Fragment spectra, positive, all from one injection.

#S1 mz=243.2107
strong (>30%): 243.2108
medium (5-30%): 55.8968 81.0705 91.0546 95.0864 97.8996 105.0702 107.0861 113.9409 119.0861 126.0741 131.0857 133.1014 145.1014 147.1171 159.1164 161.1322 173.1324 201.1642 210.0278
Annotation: Composition C18H27+; not identified further. Estimated probability 1.00. Elutes at 333 s.
Peak formulas, by exact mass: 81.0705 = C6H9+; 91.0546 = C7H7+; 95.0864 = C7H11+; 105.0702 = C8H9+; 107.0861 = C8H11+; 119.0861 = C9H11+; 131.0857 = C10H11+; 133.1014 = C10H13+; 145.1014 = C11H13+; 147.1171 = C11H15+; 159.1164 = C12H15+; 161.1322 = C12H17+; 173.1324 = C13H17+; 201.1642 = C15H21+; 243.2108 = C18H27+ precursor
Ranked candidates for C18H28O [M+H-H2O]+: 4% CCC=CCC=CCC=CC=CC(O)CC=CCC (in silico); 3% CCC=CCC=CC=CC(O)CC=CCC=CCC (in silico); 3% CCC=CCC=CCC=CCC=CC=CC(O)CC (in silico); 90% something else

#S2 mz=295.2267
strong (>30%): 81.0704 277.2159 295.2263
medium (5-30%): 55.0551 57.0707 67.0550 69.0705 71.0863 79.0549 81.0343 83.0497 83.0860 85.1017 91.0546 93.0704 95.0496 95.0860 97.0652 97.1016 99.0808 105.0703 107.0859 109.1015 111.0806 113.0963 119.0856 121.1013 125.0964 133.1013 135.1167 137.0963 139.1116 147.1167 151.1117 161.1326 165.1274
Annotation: Composition C18H31O3+; not identified further. Estimated probability 1.00. Elutes at 335 s.
Peak formulas, by exact mass: 55.0551 = C4H7+; 57.0707 = C4H9+; 67.0550 = C5H7+; 69.0705 = C5H9+; 71.0863 = C5H11+; 79.0549 = C6H7+; 81.0343 = C5H5O+; 81.0704 = C6H9+; 83.0497 = C5H7O+; 83.0860 = C6H11+; 85.1017 = C6H13+; 91.0546 = C7H7+; 93.0704 = C7H9+; 95.0496 = C6H7O+; 95.0860 = C7H11+; 97.0652 = C6H9O+; 97.1016 = C7H13+; 99.0808 = C6H11O+; 105.0703 = C8H9+; 107.0859 = C8H11+; 109.1015 = C8H13+; 111.0806 = C7H11O+; 113.0963 = C7H13O+; 119.0856 = C9H11+; 121.1013 = C9H13+; 125.0964 = C8H13O+; 133.1013 = C10H13+; 135.1167 = C10H15+; 137.0963 = C9H13O+; 139.1116 = C9H15O+; 147.1167 = C11H15+; 151.1117 = C10H15O+; 161.1326 = C12H17+; 165.1274 = C11H17O+; 277.2159 = C18H29O2+; 295.2263 = C18H31O3+ precursor

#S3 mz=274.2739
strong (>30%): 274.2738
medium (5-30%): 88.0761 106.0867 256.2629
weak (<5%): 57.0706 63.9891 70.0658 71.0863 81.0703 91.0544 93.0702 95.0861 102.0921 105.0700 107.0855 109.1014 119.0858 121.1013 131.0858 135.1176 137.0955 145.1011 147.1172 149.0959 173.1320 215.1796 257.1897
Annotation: Composition C16H36NO2+; not identified further. Estimated probability 1.00. Elutes at 336 s.
Peak formulas, by exact mass: 57.0706 = C4H9+; 71.0863 = C5H11+; 81.0703 = C6H9+; 93.0702 = C7H9+; 95.0861 = C7H11+; 107.0855 = C8H11+; 109.1014 = C8H13+; 121.1013 = C9H13+; 135.1176 = C10H15+; 256.2629 = C16H34NO+; 274.2738 = C16H36NO2+ precursor

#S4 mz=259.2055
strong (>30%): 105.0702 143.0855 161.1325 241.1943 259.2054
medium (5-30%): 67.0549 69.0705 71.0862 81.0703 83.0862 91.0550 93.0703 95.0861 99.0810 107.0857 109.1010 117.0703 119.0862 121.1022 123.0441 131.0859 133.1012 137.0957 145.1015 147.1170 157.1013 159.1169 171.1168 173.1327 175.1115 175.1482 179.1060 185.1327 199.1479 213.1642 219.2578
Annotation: Composition C18H27O+; not identified further. Estimated probability 1.00. Elutes at 337 s.
Peak formulas, by exact mass: 67.0549 = C5H7+; 69.0705 = C5H9+; 71.0862 = C5H11+; 81.0703 = C6H9+; 83.0862 = C6H11+; 91.0550 = C7H7+; 93.0703 = C7H9+; 95.0861 = C7H11+; 99.0810 = C6H11O+; 105.0702 = C8H9+; 107.0857 = C8H11+; 109.1010 = C8H13+; 117.0703 = C9H9+; 119.0862 = C9H11+; 121.1022 = C9H13+; 131.0859 = C10H11+; 133.1012 = C10H13+; 137.0957 = C9H13O+; 143.0855 = C11H11+; 145.1015 = C11H13+; 147.1170 = C11H15+; 157.1013 = C12H13+; 159.1169 = C12H15+; 161.1325 = C12H17+; 171.1168 = C13H15+; 173.1327 = C13H17+; 175.1115 = C12H15O+; 175.1482 = C13H19+; 185.1327 = C14H17+; 199.1479 = C15H19+; 213.1642 = C16H21+; 259.2054 = C18H27O+ precursor

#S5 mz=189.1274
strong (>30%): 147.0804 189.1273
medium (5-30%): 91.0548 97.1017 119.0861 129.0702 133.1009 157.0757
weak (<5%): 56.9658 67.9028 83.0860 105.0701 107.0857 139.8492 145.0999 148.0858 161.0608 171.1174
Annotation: Composition C13H17O+; not identified further. Estimated probability 1.00. Elutes at 339 s.
Peak formulas, by exact mass: 83.0860 = C6H11+; 91.0548 = C7H7+; 97.1017 = C7H13+; 105.0701 = C8H9+; 107.0857 = C8H11+; 119.0861 = C9H11+; 129.0702 = C10H9+; 133.1009 = C10H13+; 147.0804 = C10H11O+; 171.1174 = C13H15+; 189.1273 = C13H17O+ precursor

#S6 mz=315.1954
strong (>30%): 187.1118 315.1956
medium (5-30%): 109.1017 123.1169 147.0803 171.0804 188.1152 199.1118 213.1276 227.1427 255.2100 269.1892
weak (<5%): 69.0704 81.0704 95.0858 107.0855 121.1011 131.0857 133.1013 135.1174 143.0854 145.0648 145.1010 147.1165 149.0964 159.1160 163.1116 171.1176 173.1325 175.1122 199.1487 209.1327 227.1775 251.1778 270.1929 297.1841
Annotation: C20H26O3, [M+H]+: 1,4a-dimethyl-9-oxo-7-propan-2-yl-3,4,10,10a-tetrahydro-2H-phenanthrene-1-carboxylic acid or an isomer (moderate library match). c1(C(C)C)ccc2c(c1)C(=O)CC1C(C)(C(=O)O)CCCC21C. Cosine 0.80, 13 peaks. Elutes at 341 s.
Peak formulas, by exact mass: 131.0857 = C10H11+; 145.0648 = C10H9O+; 147.0803 = C10H11O+; 171.0804 = C12H11O+; 173.1325 = C13H17+; 187.1118 = C13H15O+; 199.1118 = C14H15O+; 209.1327 = C16H17+; 213.1276 = C15H17O+; 227.1427 = C16H19O+; 315.1956 = C20H27O3+ precursor

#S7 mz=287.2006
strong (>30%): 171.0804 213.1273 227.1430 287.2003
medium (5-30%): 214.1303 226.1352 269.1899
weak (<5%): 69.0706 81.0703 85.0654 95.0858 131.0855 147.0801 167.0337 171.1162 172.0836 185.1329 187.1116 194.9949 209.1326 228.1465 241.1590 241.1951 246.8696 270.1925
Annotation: Composition C19H27O2+; not identified further. Estimated probability 1.00. Elutes at 342 s.
Peak formulas, by exact mass: 69.0706 = C5H9+; 85.0654 = C5H9O+; 131.0855 = C10H11+; 171.0804 = C12H11O+; 209.1326 = C16H17+; 213.1273 = C15H17O+; 227.1430 = C16H19O+; 269.1899 = C19H25O+; 287.2003 = C19H27O2+ precursor

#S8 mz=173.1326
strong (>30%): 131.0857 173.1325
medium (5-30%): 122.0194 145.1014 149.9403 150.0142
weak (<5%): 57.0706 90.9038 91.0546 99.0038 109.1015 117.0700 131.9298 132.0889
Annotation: Composition C13H17+; not identified further. Estimated probability 1.00. Elutes at 350 s.
Peak formulas, by exact mass: 109.1015 = C8H13+; 131.0857 = C10H11+; 145.1014 = C11H13+; 173.1325 = C13H17+ precursor
Ranked candidates: 17% 1,4,4-trimethyl-2,3-dihydronaphthalen-1-ol, CC1(C)CCC(C)(O)c2ccccc21 as [M+H-H2O]+; 6% 1,1,6-Trimethyl-1,2-dihydronaphthalene, Cc1ccc2c(c1)C=CCC2(C)C as [M+H]+; 5% 2-(5,6,7,8-tetrahydronaphthalen-2-yl)propan-2-ol, CC(C)(O)c1ccc2c(c1)CCCC2 as [M+H-H2O]+; 72% something else

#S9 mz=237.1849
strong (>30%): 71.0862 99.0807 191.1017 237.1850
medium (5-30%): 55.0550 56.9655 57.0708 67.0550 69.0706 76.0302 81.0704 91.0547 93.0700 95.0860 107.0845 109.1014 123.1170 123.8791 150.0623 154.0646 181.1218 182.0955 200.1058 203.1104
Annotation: Composition C15H25O2+; not identified further. Estimated probability 1.00. Elutes at 351 s.
Peak formulas, by exact mass: 55.0550 = C4H7+; 57.0708 = C4H9+; 67.0550 = C5H7+; 69.0706 = C5H9+; 71.0862 = C5H11+; 81.0704 = C6H9+; 91.0547 = C7H7+; 93.0700 = C7H9+; 95.0860 = C7H11+; 99.0807 = C6H11O+; 109.1014 = C8H13+; 123.1170 = C9H15+; 181.1218 = C11H17O2+; 237.1850 = C15H25O2+ precursor

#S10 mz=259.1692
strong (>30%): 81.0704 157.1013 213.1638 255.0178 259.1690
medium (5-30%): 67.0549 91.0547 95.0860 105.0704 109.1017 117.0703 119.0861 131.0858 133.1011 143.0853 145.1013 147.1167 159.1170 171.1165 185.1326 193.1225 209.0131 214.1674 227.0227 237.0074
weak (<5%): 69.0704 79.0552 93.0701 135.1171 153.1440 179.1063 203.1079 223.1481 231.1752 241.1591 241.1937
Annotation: Composition C17H23O2+; not identified further. Estimated probability 1.00. Elutes at 356 s.
Peak formulas, by exact mass: 67.0549 = C5H7+; 69.0704 = C5H9+; 79.0552 = C6H7+; 81.0704 = C6H9+; 91.0547 = C7H7+; 93.0701 = C7H9+; 95.0860 = C7H11+; 105.0704 = C8H9+; 109.1017 = C8H13+; 117.0703 = C9H9+; 119.0861 = C9H11+; 131.0858 = C10H11+; 133.1011 = C10H13+; 135.1171 = C10H15+; 143.0853 = C11H11+; 145.1013 = C11H13+; 147.1167 = C11H15+; 157.1013 = C12H13+; 159.1170 = C12H15+; 171.1165 = C13H15+; 179.1063 = C11H15O2+; 185.1326 = C14H17+; 193.1225 = C12H17O2+; 213.1638 = C16H21+; 223.1481 = C17H19+; 241.1591 = C17H21O+; 259.1690 = C17H23O2+ precursor
Ranked candidates for C17H22O2 [M+H]+: 14% CC1(C(=O)O)CCCC2(C)c3ccccc3CCC12; 86% something else

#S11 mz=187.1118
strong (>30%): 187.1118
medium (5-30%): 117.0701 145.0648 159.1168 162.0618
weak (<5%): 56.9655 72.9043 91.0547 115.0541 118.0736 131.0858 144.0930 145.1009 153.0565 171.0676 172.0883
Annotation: Composition C13H15O+; not identified further. Estimated probability 1.00. Elutes at 361 s.
Peak formulas, by exact mass: 115.0541 = C9H7+; 117.0701 = C9H9+; 131.0858 = C10H11+; 145.0648 = C10H9O+; 145.1009 = C11H13+; 159.1168 = C12H15+; 172.0883 = C12H12O+•; 187.1118 = C13H15O+ precursor

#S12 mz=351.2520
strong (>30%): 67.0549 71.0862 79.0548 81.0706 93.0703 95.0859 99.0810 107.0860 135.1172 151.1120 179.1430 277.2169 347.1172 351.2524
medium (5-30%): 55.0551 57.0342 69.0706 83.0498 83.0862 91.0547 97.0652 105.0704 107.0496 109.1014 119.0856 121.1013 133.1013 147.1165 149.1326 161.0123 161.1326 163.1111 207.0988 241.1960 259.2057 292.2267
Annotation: Composition C21H35O4+; not identified further. Estimated probability 1.00. Elutes at 362 s.
Peak formulas, by exact mass: 55.0551 = C4H7+; 57.0342 = C3H5O+; 67.0549 = C5H7+; 69.0706 = C5H9+; 71.0862 = C5H11+; 79.0548 = C6H7+; 81.0706 = C6H9+; 83.0498 = C5H7O+; 83.0862 = C6H11+; 91.0547 = C7H7+; 93.0703 = C7H9+; 95.0859 = C7H11+; 97.0652 = C6H9O+; 99.0810 = C6H11O+; 105.0704 = C8H9+; 107.0496 = C7H7O+; 107.0860 = C8H11+; 109.1014 = C8H13+; 119.0856 = C9H11+; 121.1013 = C9H13+; 133.1013 = C10H13+; 135.1172 = C10H15+; 147.1165 = C11H15+; 149.1326 = C11H17+; 151.1120 = C10H15O+; 161.1326 = C12H17+; 163.1111 = C11H15O+; 179.1430 = C12H19O+; 241.1960 = C18H25+; 259.2057 = C18H27O+; 277.2169 = C18H29O2+; 351.2524 = C21H35O4+ precursor

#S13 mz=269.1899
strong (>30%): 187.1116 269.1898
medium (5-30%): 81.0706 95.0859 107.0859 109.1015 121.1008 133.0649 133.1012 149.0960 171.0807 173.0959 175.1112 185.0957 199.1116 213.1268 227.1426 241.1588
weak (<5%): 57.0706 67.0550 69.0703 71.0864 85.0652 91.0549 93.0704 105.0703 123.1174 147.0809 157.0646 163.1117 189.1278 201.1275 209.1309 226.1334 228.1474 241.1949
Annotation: Composition C19H25O+; not identified further. Estimated probability 0.99. Elutes at 373 s.
Peak formulas, by exact mass: 57.0706 = C4H9+; 67.0550 = C5H7+; 69.0703 = C5H9+; 71.0864 = C5H11+; 81.0706 = C6H9+; 85.0652 = C5H9O+; 91.0549 = C7H7+; 93.0704 = C7H9+; 95.0859 = C7H11+; 105.0703 = C8H9+; 107.0859 = C8H11+; 109.1015 = C8H13+; 121.1008 = C9H13+; 123.1174 = C9H15+; 133.0649 = C9H9O+; 133.1012 = C10H13+; 147.0809 = C10H11O+; 149.0960 = C10H13O+; 157.0646 = C11H9O+; 163.1117 = C11H15O+; 171.0807 = C12H11O+; 173.0959 = C12H13O+; 175.1112 = C12H15O+; 185.0957 = C13H13O+; 187.1116 = C13H15O+; 189.1278 = C13H17O+; 199.1116 = C14H15O+; 201.1275 = C14H17O+; 213.1268 = C15H17O+; 227.1426 = C16H19O+; 241.1588 = C17H21O+; 241.1949 = C18H25+; 269.1898 = C19H25O+ precursor

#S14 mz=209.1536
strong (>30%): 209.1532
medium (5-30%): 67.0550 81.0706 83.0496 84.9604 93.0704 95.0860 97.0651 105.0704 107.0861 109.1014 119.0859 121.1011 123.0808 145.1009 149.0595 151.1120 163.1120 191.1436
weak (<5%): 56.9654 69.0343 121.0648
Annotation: Composition C13H21O2+; not identified further. Estimated probability 0.99. Elutes at 373 s.
Peak formulas, by exact mass: 67.0550 = C5H7+; 69.0343 = C4H5O+; 81.0706 = C6H9+; 83.0496 = C5H7O+; 93.0704 = C7H9+; 95.0860 = C7H11+; 97.0651 = C6H9O+; 105.0704 = C8H9+; 107.0861 = C8H11+; 109.1014 = C8H13+; 119.0859 = C9H11+; 121.0648 = C8H9O+; 121.1011 = C9H13+; 123.0808 = C8H11O+; 145.1009 = C11H13+; 151.1120 = C10H15O+; 163.1120 = C11H15O+; 191.1436 = C13H19O+; 209.1532 = C13H21O2+ precursor

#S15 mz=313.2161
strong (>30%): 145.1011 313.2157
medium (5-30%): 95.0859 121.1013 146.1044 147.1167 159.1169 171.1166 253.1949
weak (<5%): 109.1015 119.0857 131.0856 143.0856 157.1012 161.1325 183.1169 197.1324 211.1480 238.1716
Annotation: Composition C21H29O2+; not identified further. Estimated probability 0.99. Elutes at 374 s.
Peak formulas, by exact mass: 95.0859 = C7H11+; 119.0857 = C9H11+; 121.1013 = C9H13+; 145.1011 = C11H13+; 147.1167 = C11H15+; 159.1169 = C12H15+; 171.1166 = C13H15+; 211.1480 = C16H19+; 253.1949 = C19H25+; 313.2157 = C21H29O2+ precursor

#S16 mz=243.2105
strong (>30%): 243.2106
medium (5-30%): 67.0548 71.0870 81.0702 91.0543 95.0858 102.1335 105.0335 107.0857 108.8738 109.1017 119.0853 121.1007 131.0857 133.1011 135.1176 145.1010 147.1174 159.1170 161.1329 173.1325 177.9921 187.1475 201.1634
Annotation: Composition C18H27+; not identified further. Estimated probability 1.00. Elutes at 376 s.
Peak formulas, by exact mass: 67.0548 = C5H7+; 81.0702 = C6H9+; 91.0543 = C7H7+; 95.0858 = C7H11+; 107.0857 = C8H11+; 109.1017 = C8H13+; 119.0853 = C9H11+; 121.1007 = C9H13+; 131.0857 = C10H11+; 133.1011 = C10H13+; 135.1176 = C10H15+; 145.1010 = C11H13+; 147.1174 = C11H15+; 159.1170 = C12H15+; 161.1329 = C12H17+; 173.1325 = C13H17+; 187.1475 = C14H19+; 201.1634 = C15H21+; 243.2106 = C18H27+ precursor
Ranked candidates for C18H28O [M+H-H2O]+: 4% CCC=CCC=CCC=CC=CC(O)CC=CCC (in silico); 3% CCC=CCC=CC=CC(O)CC=CCC=CCC (in silico); 3% CCC=CCC=CCC=CCC=CC=CC(O)CC (in silico); 90% something else

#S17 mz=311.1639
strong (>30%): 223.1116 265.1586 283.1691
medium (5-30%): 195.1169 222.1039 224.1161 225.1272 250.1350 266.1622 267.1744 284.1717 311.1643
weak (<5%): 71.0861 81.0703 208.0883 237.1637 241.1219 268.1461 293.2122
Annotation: Composition C20H23O3+; not identified further. Estimated probability 0.97. Elutes at 379 s.
Peak formulas, by exact mass: 195.1169 = C15H15+; 222.1039 = C16H14O+•; 223.1116 = C16H15O+; 225.1272 = C16H17O+; 265.1586 = C19H21O+; 267.1744 = C19H23O+; 283.1691 = C19H23O2+; 311.1643 = C20H23O3+ precursor

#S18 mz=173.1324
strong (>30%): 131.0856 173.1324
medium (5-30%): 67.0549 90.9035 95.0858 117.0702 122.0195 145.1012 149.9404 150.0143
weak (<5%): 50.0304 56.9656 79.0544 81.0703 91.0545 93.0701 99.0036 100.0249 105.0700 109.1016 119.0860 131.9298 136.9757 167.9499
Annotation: Composition C13H17+; not identified further. Estimated probability 0.99. Elutes at 380 s.
Peak formulas, by exact mass: 67.0549 = C5H7+; 81.0703 = C6H9+; 91.0545 = C7H7+; 93.0701 = C7H9+; 95.0858 = C7H11+; 105.0700 = C8H9+; 109.1016 = C8H13+; 117.0702 = C9H9+; 119.0860 = C9H11+; 131.0856 = C10H11+; 145.1012 = C11H13+; 173.1324 = C13H17+ precursor

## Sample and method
Instrument: Q Exactive
Study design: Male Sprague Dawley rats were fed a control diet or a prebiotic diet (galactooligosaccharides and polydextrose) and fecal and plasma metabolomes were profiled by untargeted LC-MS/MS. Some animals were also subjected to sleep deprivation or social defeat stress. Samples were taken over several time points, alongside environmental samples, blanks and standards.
Run type: blank
Method: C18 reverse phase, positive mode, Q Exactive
Data set: ONR Primary - Stool and Plasma
Keywords: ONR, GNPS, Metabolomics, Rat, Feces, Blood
